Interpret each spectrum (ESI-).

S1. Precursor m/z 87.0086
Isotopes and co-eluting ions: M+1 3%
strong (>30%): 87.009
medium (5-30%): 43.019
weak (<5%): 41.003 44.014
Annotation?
The ion is C3H3O3-. Observed at 3.8 min. Energy setting: 30.
Fragment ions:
- 87.009 precursor
- 43.019 C2H3O- loss of CO2
- 41.003 C2HO- loss of CH2O2

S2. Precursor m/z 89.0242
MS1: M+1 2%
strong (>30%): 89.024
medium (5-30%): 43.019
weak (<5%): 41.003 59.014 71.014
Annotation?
The ion is C3H5O3-. Observed at 3.8 min. Energy setting: 30.
Fragment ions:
- 89.024 precursor
- 71.014 C3H3O2- loss of H2O
- 59.014 C2H3O2- loss of CH2O
- 43.019 C2H3O- loss of CH2O2
- 41.003 C2HO- loss of CH4O2

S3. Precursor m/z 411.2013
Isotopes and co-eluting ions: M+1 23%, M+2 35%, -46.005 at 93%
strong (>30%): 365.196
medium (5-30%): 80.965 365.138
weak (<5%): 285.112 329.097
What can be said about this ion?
The ion is C21H31O8-. Observed at 3.7 min. Energy setting: 30.
Fragment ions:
- 365.196 C20H29O6- loss of CH2O2

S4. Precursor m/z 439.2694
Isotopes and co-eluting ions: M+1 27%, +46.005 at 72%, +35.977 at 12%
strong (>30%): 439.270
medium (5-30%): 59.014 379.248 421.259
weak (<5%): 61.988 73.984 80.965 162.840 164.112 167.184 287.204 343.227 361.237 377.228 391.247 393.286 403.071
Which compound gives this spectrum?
The ion is C24H39O7-. Observed at 3.7 min. Energy setting: 30.
Fragment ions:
- 439.270 precursor
- 421.259 C24H37O6- loss of H2O
- 391.247 C23H35O5- loss of CH4O2
- 379.248 C22H35O5- loss of C2H4O2
- 361.237 C22H33O4- loss of C2H6O3
- 343.227 C22H31O3- loss of C2H8O4
- 59.014 C2H3O2-

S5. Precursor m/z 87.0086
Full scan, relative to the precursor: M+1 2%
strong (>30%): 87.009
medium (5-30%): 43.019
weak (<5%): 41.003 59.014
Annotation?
The ion is C3H3O3-. Observed at 3.7 min. Energy setting: 30.
Fragment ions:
- 87.009 precursor
- 59.014 C2H3O2- loss of CO
- 43.019 C2H3O- loss of CO2
- 41.003 C2HO- loss of CH2O2

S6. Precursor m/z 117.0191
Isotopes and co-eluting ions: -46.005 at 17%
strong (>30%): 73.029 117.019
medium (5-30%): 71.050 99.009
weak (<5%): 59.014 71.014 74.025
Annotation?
The ion is C4H5O4-. Observed at 3.7 min. Energy setting: 30.
Fragment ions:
- 117.019 precursor
- 99.009 C4H3O3- loss of H2O
- 73.029 C3H5O2- loss of CO2
- 59.014 C2H3O2- loss of C2H2O2

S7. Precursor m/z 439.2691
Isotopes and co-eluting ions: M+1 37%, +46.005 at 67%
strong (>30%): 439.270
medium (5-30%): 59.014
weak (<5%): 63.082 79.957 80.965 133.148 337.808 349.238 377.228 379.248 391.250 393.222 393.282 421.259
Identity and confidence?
The ion is C24H39O7-. Observed at 3.8 min. Energy setting: 30.
Fragment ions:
- 439.270 precursor
- 421.259 C24H37O6- loss of H2O
- 379.248 C22H35O5- loss of C2H4O2
- 349.238 C21H33O4- loss of C3H6O3
- 59.014 C2H3O2-

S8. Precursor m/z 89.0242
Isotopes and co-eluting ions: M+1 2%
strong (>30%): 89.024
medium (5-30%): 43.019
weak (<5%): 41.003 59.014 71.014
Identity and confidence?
The ion is C3H5O3-. Observed at 3.7 min. Energy setting: 30.
Fragment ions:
- 89.024 precursor
- 71.014 C3H3O2- loss of H2O
- 59.014 C2H3O2- loss of CH2O
- 43.019 C2H3O- loss of CH2O2
- 41.003 C2HO- loss of CH4O2

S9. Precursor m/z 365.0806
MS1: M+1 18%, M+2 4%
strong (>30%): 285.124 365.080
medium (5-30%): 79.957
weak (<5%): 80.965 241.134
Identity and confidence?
Likely formula C16H18N2O6S ([M-H]-, ion C16H17N2O6S-). Observed at 3.7 min. Energy setting: 30.
Fragment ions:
- 365.080 precursor
- 285.124 C16H17N2O3- loss of SO3

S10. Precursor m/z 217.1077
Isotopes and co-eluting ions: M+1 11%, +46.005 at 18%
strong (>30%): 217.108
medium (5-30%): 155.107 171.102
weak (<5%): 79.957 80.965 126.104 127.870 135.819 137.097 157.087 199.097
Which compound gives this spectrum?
Formula C10H18O5, ion [M-H]-. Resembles 4-hydroxydecanedioic acid (O=C(O)CCCCCC(O)CCC(=O)O) but not peak for peak; possibly an isomer. Lipid shorthand: FA 10:1;O3. Observed at 3.8 min. Energy setting: 30.
Fragment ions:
- 217.108 precursor
- 199.097 C10H15O4- loss of H2O
- 171.102 C9H15O3- loss of CH2O2
- 157.087 C8H13O3- loss of C2H4O2
- 155.107 C9H15O2- loss of CH2O3
- 137.097 C9H13O- loss of CH4O4

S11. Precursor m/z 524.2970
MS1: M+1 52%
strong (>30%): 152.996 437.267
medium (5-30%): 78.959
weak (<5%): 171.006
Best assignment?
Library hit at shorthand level: LPS 18:0 | C24H48NO9P | [M-H]-. Branching and the place of the chain on the backbone are not determined. (lysophosphatidylserine). Observed at 3.8 min. Energy setting: 30.
Fragment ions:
- 437.267 C21H42O7P- loss of C3H5NO2
- 171.006 C3H8O6P-
- 152.996 C3H6O5P-
- 78.959 O3P-

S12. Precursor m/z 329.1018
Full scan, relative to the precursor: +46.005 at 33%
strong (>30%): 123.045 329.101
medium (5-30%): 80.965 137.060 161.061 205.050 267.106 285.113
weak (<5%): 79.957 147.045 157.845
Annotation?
The ion is C18H17O6-. Observed at 3.8 min. Energy setting: 30.
Fragment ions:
- 329.101 precursor
- 285.113 C17H17O4- loss of CO2
- 205.050 C11H9O4-
- 161.061 C10H9O2-
- 147.045 C9H7O2-
- 137.060 C8H9O2-
- 123.045 C7H7O2-

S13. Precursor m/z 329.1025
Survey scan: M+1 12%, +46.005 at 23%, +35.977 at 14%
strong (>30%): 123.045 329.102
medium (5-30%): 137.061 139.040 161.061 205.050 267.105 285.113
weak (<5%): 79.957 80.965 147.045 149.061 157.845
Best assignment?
The ion is C18H17O6-. Observed at 3.8 min. Energy setting: 30.
Fragment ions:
- 329.102 precursor
- 285.113 C17H17O4- loss of CO2
- 205.050 C11H9O4-
- 161.061 C10H9O2-
- 139.040 C7H7O3-
- 137.061 C8H9O2-
- 123.045 C7H7O2-

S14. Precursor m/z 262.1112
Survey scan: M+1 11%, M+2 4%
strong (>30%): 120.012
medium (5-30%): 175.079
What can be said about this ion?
Likely formula C11H21NO4S ([M-H]-, ion C11H20NO4S-). Class: Carboxylic acids and derivatives. Observed at 3.7 min. Energy setting: 30.
Fragment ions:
- 175.079 C8H15O2S- loss of C3H5NO2
- 120.012 C3H6NO2S-
Ranked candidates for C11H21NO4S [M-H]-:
- CCCCCC(CC(=O)O)SCC(N)C(=O)O (in silico) (18%)
- something else (82%)

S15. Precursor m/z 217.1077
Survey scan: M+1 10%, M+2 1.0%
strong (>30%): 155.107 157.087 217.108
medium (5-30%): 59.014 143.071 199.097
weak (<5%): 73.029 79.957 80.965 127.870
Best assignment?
The ion is C10H17O5-. Observed at 3.7 min. Energy setting: 30.
Fragment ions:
- 217.108 precursor
- 199.097 C10H15O4- loss of H2O
- 157.087 C8H13O3- loss of C2H4O2
- 155.107 C9H15O2- loss of CH2O3
- 143.071 C7H11O3- loss of C3H6O2
- 59.014 C2H3O2-

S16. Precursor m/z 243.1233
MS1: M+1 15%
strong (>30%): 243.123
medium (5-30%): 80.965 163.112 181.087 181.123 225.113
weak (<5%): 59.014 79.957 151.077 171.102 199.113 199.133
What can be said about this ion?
Likely formula C12H20O5 ([M-H]-, ion C12H19O5-). Observed at 3.7 min. Energy setting: 30.
Fragment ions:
- 243.123 precursor
- 225.113 C12H17O4- loss of H2O
- 199.133 C11H19O3- loss of CO2
- 181.123 C11H17O2- loss of CH2O3
- 181.087 C10H13O3- loss of C2H6O2
- 171.102 C9H15O3- loss of C3H4O2
- 163.112 C11H15O- loss of CH4O4
- 59.014 C2H3O2-

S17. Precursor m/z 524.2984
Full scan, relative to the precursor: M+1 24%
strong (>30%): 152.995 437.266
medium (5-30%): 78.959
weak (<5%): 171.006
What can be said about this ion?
[M-H]- of LPS 18:0, C24H48NO9P; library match, given at the level the spectrum supports. Branching and the place of the chain on the backbone are not determined. Class: lysophosphatidylserine. Observed at 3.7 min. Energy setting: 30.
Fragment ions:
- 437.266 C21H42O7P- loss of C3H5NO2
- 171.006 C3H8O6P-
- 152.995 C3H6O5P-
- 78.959 O3P-

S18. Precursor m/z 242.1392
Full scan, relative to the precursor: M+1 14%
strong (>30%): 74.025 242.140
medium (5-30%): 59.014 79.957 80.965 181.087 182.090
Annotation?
Likely formula C12H21NO4 ([M-H]-, ion C12H20NO4-). Class: Carboxylic acids and derivatives. Observed at 3.7 min. Energy setting: 30.
Fragment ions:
- 242.140 precursor
- 181.087 C10H13O3- loss of C2H7NO
- 74.025 C2H4NO2-
- 59.014 C2H3O2-

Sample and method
Organism or sample type: Mus musculus
Mass spectrometer: Thermo Orbitrap Exploris 120
Run details: extract: 80% methanol-water; strain: C57BL/6J; treatment: sodium fluoride (gavage); material: ileal contents; dose: 12 mg/kg; time: 8 weeks
Dataset: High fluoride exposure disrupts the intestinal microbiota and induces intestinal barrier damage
